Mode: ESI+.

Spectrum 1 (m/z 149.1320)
ion at 149.1321, 1000
ion at 147.1161, 7
ion at 122.1043, 21
ion at 121.1010, 204
ion at 119.0853, 28 = C9H11+ (C2H6 lost)
ion at 108.0892, 34
ion at 107.0853, 378 = C8H11+ (C3H6 lost)
ion at 106.0739, 11
ion at 105.0697, 78 = C8H9+ (C3H8 lost)
ion at 103.0536, 9
ion at 95.0854, 24 = C7H11+ (C4H6 lost)
ion at 94.0733, 27
ion at 93.0698, 373 = C7H9+ (C4H8 lost)
ion at 92.0589, 20
ion at 91.0542, 228 = C7H7+ (C4H10 lost)
ion at 83.0860, 5
ion at 82.0728, 6
ion at 81.0698, 100 = C6H9+ (C5H8 lost)
ion at 80.0580, 5
ion at 79.0541, 100 = C6H7+ (C5H10 lost)
ion at 78.0429, 7
ion at 77.0384, 102 = C6H5+ (C5H12 lost)
ion at 69.0699, 14
ion at 67.0545, 12
Interpretation: Composition C11H17+; not identified further. (p = 1.00). Elutes at 6.3 min.

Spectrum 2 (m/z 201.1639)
ion at 201.1628, 169 = C15H21+ precursor
ion at 175.1471, 56 = C13H19+ (C2H2 lost)
ion at 161.1322, 250 = C12H17+ (C3H4 lost)
ion at 159.1171, 167 = C12H15+ (C3H6 lost)
ion at 158.9611, 379
ion at 147.1167, 579 = C11H15+ (C4H6 lost)
ion at 145.1009, 193 = C11H13+ (C4H8 lost)
ion at 135.9455, 61
ion at 133.1013, 324 = C10H13+ (C5H8 lost)
ion at 131.0855, 164 = C10H11+ (C5H10 lost)
ion at 128.9505, 533
ion at 123.1171, 95 = C9H15+ (C6H6 lost)
ion at 121.1008, 100
ion at 119.0855, 520 = C9H11+ (C6H10 lost)
ion at 117.9350, 207
ion at 117.0698, 79 = C9H9+ (C6H12 lost)
ion at 109.1013, 203 = C8H13+ (C7H8 lost)
ion at 107.0856, 142 = C8H11+ (C7H10 lost)
ion at 106.0735, 63
ion at 105.0699, 1000 = C8H9+ (C7H12 lost)
ion at 95.0855, 194 = C7H11+
ion at 93.0703, 83 = C7H9+
ion at 91.0541, 207 = C7H7+
ion at 89.9400, 64
ion at 81.0697, 66 = C6H9+
ion at 72.9372, 99
Interpretation: Composition C15H21+; not identified further. (p = 1.00). Elutes at 11.0 min.

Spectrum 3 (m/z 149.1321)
ion at 149.1321, 1000
ion at 147.1167, 8
ion at 122.1046, 20
ion at 121.1011, 215
ion at 119.0852, 29 = C9H11+ (C2H6 lost)
ion at 108.0895, 29
ion at 107.0854, 355 = C8H11+ (C3H6 lost)
ion at 106.0742, 9
ion at 105.0698, 83 = C8H9+ (C3H8 lost)
ion at 95.0854, 28 = C7H11+ (C4H6 lost)
ion at 94.0732, 29
ion at 93.0698, 386 = C7H9+ (C4H8 lost)
ion at 92.0583, 14
ion at 91.0542, 244 = C7H7+ (C4H10 lost)
ion at 82.0732, 8
ion at 81.0699, 95 = C6H9+ (C5H8 lost)
ion at 79.0542, 102 = C6H7+ (C5H10 lost)
ion at 77.0385, 103 = C6H5+ (C5H12 lost)
ion at 69.0700, 15
ion at 67.0546, 13
Interpretation: Composition C11H17+; not identified further. (p = 1.00). Elutes at 6.9 min.

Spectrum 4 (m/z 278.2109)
ion at 278.2113, 1000 = C17H28NO2+ precursor
ion at 205.1942, 61 = C15H25+ (C2H3NO2 lost)
ion at 184.1335, 42 = C10H18NO2+ (C7H10 lost)
ion at 149.1322, 83
ion at 121.1010, 255
ion at 109.1006, 49 = C8H13+
ion at 107.0857, 67 = C8H11+
ion at 95.0857, 55 = C7H11+
ion at 93.0697, 69 = C7H9+
ion at 81.0703, 73 = C6H9+
ion at 74.0235, 41 = C2H4NO2+
Interpretation: Composition C17H28NO2+; not identified further. Class: Prenol lipids. (p = 0.98). Elutes at 6.3 min.
Candidates for C17H27NO2 [M+H]+, with the chance of each: C=C1CCCC2(C)CCC(C(C)C)C(NC(=O)C=O)C12, p=0.25 | CC(C)=CCCC1(C)NC(C(=O)O)C2CC1CC=C2C, p=0.06 | CC1=CCC(C2(C)CCC3C(N2)C(=O)OC3(C)C)CC1, p=0.04 | something else, p=0.65

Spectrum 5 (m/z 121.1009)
ion at 121.1008, 1000
ion at 119.0853, 87
ion at 106.0755, 36
ion at 105.0696, 304 = C8H9+ (CH4 lost)
ion at 105.0443, 16
ion at 103.0541, 70
ion at 95.0484, 20
ion at 94.0735, 80
ion at 93.0698, 844 = C7H9+ (C2H4 lost)
ion at 92.0582, 33
ion at 91.0542, 494 = C7H7+ (C2H6 lost)
ion at 81.0701, 100 = C6H9+ (C3H4 lost)
ion at 80.0589, 17
ion at 79.0543, 209 = C6H7+ (C3H6 lost)
ion at 78.0431, 21
ion at 77.0384, 292 = C6H5+ (C3H8 lost)
Interpretation: Composition C9H13+; not identified further. Class: Benzene and substituted derivatives. (p = 1.00). Elutes at 6.9 min.

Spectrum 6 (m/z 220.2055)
ion at 220.2055, 1000 = C15H26N+ precursor
ion at 218.1905, 25
ion at 208.1079, 14
ion at 203.1790, 72 = C15H23+ (NH3 lost)
ion at 161.1329, 21 = C12H17+ (C3H9N lost)
ion at 149.1320, 16
ion at 148.1199, 12
ion at 147.1164, 113 = C11H15+ (C4H11N lost)
ion at 135.1162, 18 = C10H15+ (C5H11N lost)
ion at 133.1009, 63 = C10H13+ (C5H13N lost)
ion at 131.0857, 10
ion at 123.1169, 19 = C9H15+ (C6H11N lost)
ion at 122.1037, 11
ion at 121.1010, 88
ion at 120.0890, 10
ion at 119.0853, 93 = C9H11+
ion at 117.0694, 12 = C9H9+
ion at 109.1012, 85 = C8H13+
ion at 108.0819, 12 = C7H10N+
ion at 107.0852, 71 = C8H11+
ion at 106.0737, 10
ion at 105.0698, 129 = C8H9+
ion at 96.0805, 15 = C6H10N+
ion at 95.0855, 73 = C7H11+
ion at 93.0698, 118 = C7H9+
ion at 91.0541, 91 = C7H7+
ion at 82.0650, 16 = C5H8N+
ion at 81.0697, 64 = C6H9+
ion at 79.0541, 61 = C6H7+
ion at 77.0387, 18 = C6H5+
ion at 69.0700, 29 = C5H9+
ion at 67.0540, 19 = C5H7+
Interpretation: Composition C15H26N+; not identified further. (p = 1.00). Elutes at 6.2 min.

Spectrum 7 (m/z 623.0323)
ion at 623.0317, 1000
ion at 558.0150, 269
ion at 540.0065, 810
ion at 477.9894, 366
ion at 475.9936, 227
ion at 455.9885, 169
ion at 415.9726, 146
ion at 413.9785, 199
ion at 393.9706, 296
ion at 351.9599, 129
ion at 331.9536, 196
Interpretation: Unknown. Elutes at 8.8 min.

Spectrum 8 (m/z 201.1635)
ion at 201.1631, 161 = C15H21+ precursor
ion at 175.1482, 68 = C13H19+ (C2H2 lost)
ion at 161.1323, 186 = C12H17+ (C3H4 lost)
ion at 159.1161, 100 = C12H15+ (C3H6 lost)
ion at 158.9610, 238
ion at 147.1163, 737 = C11H15+ (C4H6 lost)
ion at 145.1007, 168 = C11H13+ (C4H8 lost)
ion at 133.1006, 325 = C10H13+ (C5H8 lost)
ion at 131.0849, 126 = C10H11+ (C5H10 lost)
ion at 128.9503, 416
ion at 123.1165, 83 = C9H15+ (C6H6 lost)
ion at 121.1006, 153
ion at 119.0853, 500 = C9H11+ (C6H10 lost)
ion at 117.9346, 146
ion at 117.0694, 128 = C9H9+ (C6H12 lost)
ion at 109.1012, 170 = C8H13+ (C7H8 lost)
ion at 107.0849, 106 = C8H11+ (C7H10 lost)
ion at 105.0697, 1000 = C8H9+ (C7H12 lost)
ion at 95.0853, 179 = C7H11+
ion at 93.0697, 75 = C7H9+
ion at 91.0543, 189 = C7H7+
ion at 81.0703, 100 = C6H9+
ion at 72.9370, 99
Interpretation: Composition C15H21+; not identified further. (p = 1.00). Elutes at 12.1 min.

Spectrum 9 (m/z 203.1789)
ion at 203.1790, 949 = C15H23+ precursor
ion at 201.1631, 15
ion at 175.1477, 54 = C13H19+ (C2H4 lost)
ion at 173.1319, 19
ion at 162.1355, 20
ion at 161.1320, 171 = C12H17+ (C3H6 lost)
ion at 160.1227, 26
ion at 159.1166, 47 = C12H15+ (C3H8 lost)
ion at 149.1317, 63
ion at 148.1203, 44
ion at 147.1165, 416 = C11H15+ (C4H8 lost)
ion at 146.1055, 20
ion at 145.1006, 121 = C11H13+ (C4H10 lost)
ion at 135.1161, 47 = C10H15+ (C5H8 lost)
ion at 134.1050, 28
ion at 133.1007, 249 = C10H13+ (C5H10 lost)
ion at 132.0918, 16
ion at 131.0855, 83 = C10H11+ (C5H12 lost)
ion at 129.0694, 17
ion at 123.1165, 53 = C9H15+ (C6H8 lost)
ion at 121.1009, 208
ion at 120.0885, 34
ion at 119.0852, 414 = C9H11+ (C6H12 lost)
ion at 117.0699, 68 = C9H9+ (C6H14 lost)
ion at 109.1010, 128 = C8H13+ (C7H10 lost)
ion at 107.0853, 128 = C8H11+ (C7H12 lost)
ion at 106.0734, 71
ion at 105.0697, 1000 = C8H9+ (C7H14 lost)
ion at 103.0539, 31
ion at 95.0854, 150 = C7H11+
ion at 93.0697, 119 = C7H9+
ion at 91.0542, 156 = C7H7+
ion at 81.0698, 96 = C6H9+
ion at 79.0539, 68 = C6H7+
ion at 77.0385, 31
ion at 67.0543, 33
Interpretation: Composition C15H23+; not identified further. (p = 1.00). Elutes at 11.7 min.

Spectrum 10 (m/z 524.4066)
ion at 524.4072, 1000 = C27H59NO6P+ precursor
ion at 353.3047, 33
ion at 185.0767, 31
ion at 184.0727, 400 = C5H15NO4P+
ion at 166.0619, 44 = C5H13NO3P+
ion at 124.9995, 160 = C2H6O4P+
ion at 105.1103, 42
ion at 104.1069, 790 = C5H14NO+
ion at 86.0961, 135 = C5H12N+
Interpretation: Likely formula C27H58NO6P ([M+H]+, ion C27H59NO6P+). (p = 0.92). Elutes at 12.6 min.

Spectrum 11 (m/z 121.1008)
ion at 121.1010, 1000
ion at 119.0853, 94
ion at 106.0755, 41
ion at 105.0697, 327 = C8H9+ (CH4 lost)
ion at 105.0455, 12
ion at 104.0594, 9
ion at 103.0543, 68
ion at 95.0853, 14
ion at 95.0493, 13
ion at 94.0734, 72
ion at 93.0698, 854 = C7H9+ (C2H4 lost)
ion at 92.0578, 37
ion at 91.0543, 469 = C7H7+ (C2H6 lost)
ion at 81.0698, 97 = C6H9+ (C3H4 lost)
ion at 80.0603, 13
ion at 79.0543, 201 = C6H7+ (C3H6 lost)
ion at 78.0431, 24
ion at 77.0387, 268 = C6H5+ (C3H8 lost)
Interpretation: Composition C9H13+; not identified further. (p = 1.00). Elutes at 6.4 min.

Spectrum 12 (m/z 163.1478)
ion at 163.1478, 1000 = C12H19+ precursor
ion at 135.1161, 76 = C10H15+ (C2H4 lost)
ion at 121.1006, 168
ion at 119.0857, 45 = C9H11+ (C3H8 lost)
ion at 108.0893, 44
ion at 107.0852, 550 = C8H11+ (C4H8 lost)
ion at 105.0696, 148 = C8H9+ (C4H10 lost)
ion at 95.0852, 140 = C7H11+ (C5H8 lost)
ion at 93.0700, 150 = C7H9+ (C5H10 lost)
ion at 91.0542, 220 = C7H7+ (C5H12 lost)
ion at 81.0701, 156 = C6H9+ (C6H10 lost)
ion at 79.0542, 163 = C6H7+ (C6H12 lost)
ion at 77.0385, 44 = C6H5+ (C6H14 lost)
Interpretation: Composition C12H19+; not identified further. (p = 1.00). Elutes at 6.4 min.

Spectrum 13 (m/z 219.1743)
ion at 219.1744, 309 = C15H23O+ precursor
ion at 205.1948, 349
ion at 203.1800, 46
ion at 201.1637, 99 = C15H21+ (H2O lost)
ion at 177.1276, 31
ion at 163.1478, 70 = C12H19+ (C3H4O lost)
ion at 163.1115, 27
ion at 161.1319, 42 = C12H17+ (C3H6O lost)
ion at 159.1164, 137 = C12H15+ (C3H8O lost)
ion at 149.1323, 300
ion at 147.1168, 91 = C11H15+ (C4H8O lost)
ion at 145.1003, 32
ion at 135.1166, 151 = C10H15+ (C5H8O lost)
ion at 133.1012, 29
ion at 131.0855, 26
ion at 123.1170, 68 = C9H15+ (C6H8O lost)
ion at 121.1010, 1000
ion at 119.0857, 82 = C9H11+
ion at 117.0697, 31
ion at 109.1012, 193 = C8H13+
ion at 107.0854, 261 = C8H11+
ion at 105.0695, 135 = C8H9+
ion at 95.0857, 185 = C7H11+
ion at 93.0698, 381 = C7H9+
ion at 91.0543, 137 = C7H7+
ion at 81.0698, 304 = C6H9+
ion at 79.0538, 91 = C6H7+
ion at 77.0386, 31
ion at 69.0702, 41 = C5H9+
ion at 67.0539, 26
Interpretation: Composition C15H23O+; not identified further. (p = 1.00). Elutes at 8.2 min.

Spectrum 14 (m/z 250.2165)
ion at 250.2165, 38 = C16H28NO+ precursor
ion at 206.1986, 81
ion at 205.1950, 547 = C15H25+ (CH3NO lost)
ion at 203.1801, 16
ion at 177.1629, 16
ion at 163.1484, 49 = C12H19+ (C4H9NO lost)
ion at 161.1325, 22
ion at 150.1359, 119
ion at 149.1323, 1000
ion at 147.1165, 24
ion at 137.1320, 15
ion at 136.1200, 30
ion at 135.1168, 263 = C10H15+
ion at 123.1167, 147 = C9H15+
ion at 122.1045, 62
ion at 121.1011, 515
ion at 119.0857, 23
ion at 111.1170, 78 = C8H15+
ion at 110.1045, 37
ion at 109.1011, 432 = C8H13+
ion at 108.0890, 47
ion at 107.0856, 556 = C8H11+
ion at 105.0700, 107 = C8H9+
ion at 97.1016, 40 = C7H13+
ion at 96.0894, 34
ion at 95.0856, 471 = C7H11+
ion at 94.0731, 32
ion at 93.0699, 470 = C7H9+
ion at 91.0542, 134 = C7H7+
ion at 83.0857, 42 = C6H11+
ion at 82.0728, 23
ion at 81.0699, 287 = C6H9+
ion at 79.0546, 113 = C6H7+
ion at 77.0385, 37
ion at 69.0700, 73 = C5H9+
ion at 67.0545, 51 = C5H7+
Interpretation: Composition C16H28NO+; not identified further. Class: Prenol lipids. (p = 1.00). Elutes at 9.9 min.

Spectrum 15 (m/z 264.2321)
ion at 264.2313, 173 = C17H30NO+ precursor
ion at 206.1979, 72
ion at 205.1950, 324 = C15H25+ (C2H5NO lost)
ion at 150.1353, 30
ion at 149.1325, 306
ion at 135.1168, 106 = C10H15+
ion at 123.1163, 69 = C9H15+
ion at 122.1045, 66
ion at 121.1011, 1000
ion at 111.1166, 29
ion at 110.1047, 27
ion at 109.1012, 211 = C8H13+
ion at 107.0855, 216 = C8H11+
ion at 105.0696, 45 = C8H9+
ion at 96.0889, 28
ion at 95.0855, 220 = C7H11+
ion at 94.0741, 30
ion at 93.0699, 306 = C7H9+
ion at 91.0545, 65 = C7H7+
ion at 83.0853, 29
ion at 81.0698, 219 = C6H9+
ion at 79.0544, 48 = C6H7+
Interpretation: Composition C17H30NO+; not identified further. Class: Prenol lipids. (p = 1.00). Elutes at 8.9 min.

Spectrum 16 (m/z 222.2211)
ion at 222.2211, 27 = C15H28N+ precursor
ion at 206.1979, 70
ion at 205.1944, 485 = C15H25+ (NH3 lost)
ion at 163.1476, 31
ion at 150.1353, 46
ion at 149.1319, 403
ion at 137.1318, 13
ion at 136.1198, 16
ion at 135.1163, 142 = C10H15+ (C5H13N lost)
ion at 123.1163, 85 = C9H15+ (C6H13N lost)
ion at 122.1041, 119
ion at 121.1008, 1000
ion at 119.0852, 14
ion at 111.1164, 27
ion at 110.1043, 22
ion at 109.1008, 252 = C8H13+
ion at 108.0888, 16
ion at 107.0852, 204 = C8H11+
ion at 105.0696, 72 = C8H9+
ion at 97.1008, 20
ion at 96.0886, 18
ion at 95.0853, 236 = C7H11+
ion at 94.0733, 25
ion at 93.0697, 349 = C7H9+
ion at 91.0541, 100 = C7H7+
ion at 83.0854, 13
ion at 82.0732, 23
ion at 81.0697, 359 = C6H9+
ion at 79.0540, 90 = C6H7+
ion at 77.0384, 32
ion at 69.0698, 44 = C5H9+
ion at 67.0543, 22
Interpretation: Composition C15H28N+; not identified further. (p = 1.00). Elutes at 6.3 min.

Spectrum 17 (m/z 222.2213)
ion at 222.2213, 24 = C15H28N+ precursor
ion at 206.1981, 60
ion at 205.1946, 426 = C15H25+ (NH3 lost)
ion at 163.1478, 27
ion at 150.1356, 41
ion at 149.1321, 352
ion at 136.1198, 13
ion at 135.1165, 123 = C10H15+ (C5H13N lost)
ion at 123.1165, 74 = C9H15+ (C6H13N lost)
ion at 122.1043, 99
ion at 121.1009, 1000
ion at 119.0853, 12
ion at 111.1167, 25
ion at 110.1045, 17
ion at 109.1010, 213 = C8H13+
ion at 108.0890, 14
ion at 107.0853, 171 = C8H11+
ion at 105.0697, 58 = C8H9+
ion at 97.1011, 17
ion at 96.0889, 14
ion at 95.0854, 204 = C7H11+
ion at 94.0733, 23
ion at 93.0698, 295 = C7H9+
ion at 91.0542, 83 = C7H7+
ion at 83.0855, 11
ion at 82.0734, 19
ion at 81.0698, 308 = C6H9+
ion at 79.0541, 74 = C6H7+
ion at 77.0385, 23
ion at 69.0700, 37
ion at 67.0543, 18
Interpretation: Composition C15H28N+; not identified further. (p = 1.00). Elutes at 6.8 min.

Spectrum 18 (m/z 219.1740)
ion at 219.1734, 49 = C15H23O+ precursor
ion at 205.1947, 414
ion at 201.1637, 57 = C15H21+ (H2O lost)
ion at 163.1479, 35
ion at 161.1315, 25
ion at 159.1170, 24
ion at 149.1324, 349
ion at 145.1013, 23
ion at 135.1167, 109 = C10H15+ (C5H8O lost)
ion at 123.1168, 77 = C9H15+ (C6H8O lost)
ion at 121.1010, 1000
ion at 119.0855, 43 = C9H11+
ion at 111.1165, 28
ion at 109.1009, 203 = C8H13+
ion at 107.0854, 184 = C8H11+
ion at 105.0699, 80 = C8H9+
ion at 95.0854, 193 = C7H11+
ion at 93.0699, 257 = C7H9+
ion at 91.0543, 92 = C7H7+
ion at 81.0698, 272 = C6H9+
ion at 79.0545, 77 = C6H7+
ion at 77.0384, 28
ion at 69.0696, 26
ion at 67.0547, 19
Interpretation: Composition C15H23O+; not identified further. (p = 1.00). Elutes at 7.4 min.

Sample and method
Sample origin: Dictyonella (sponge)
Sample metadata: extract: dichloromethane-methanol (1:1); method: C18 reversed phase, positive ESI, Bruker ImpactII Qq-TOF; setting: Solomon Islands; material: frozen sponge tissue
Title: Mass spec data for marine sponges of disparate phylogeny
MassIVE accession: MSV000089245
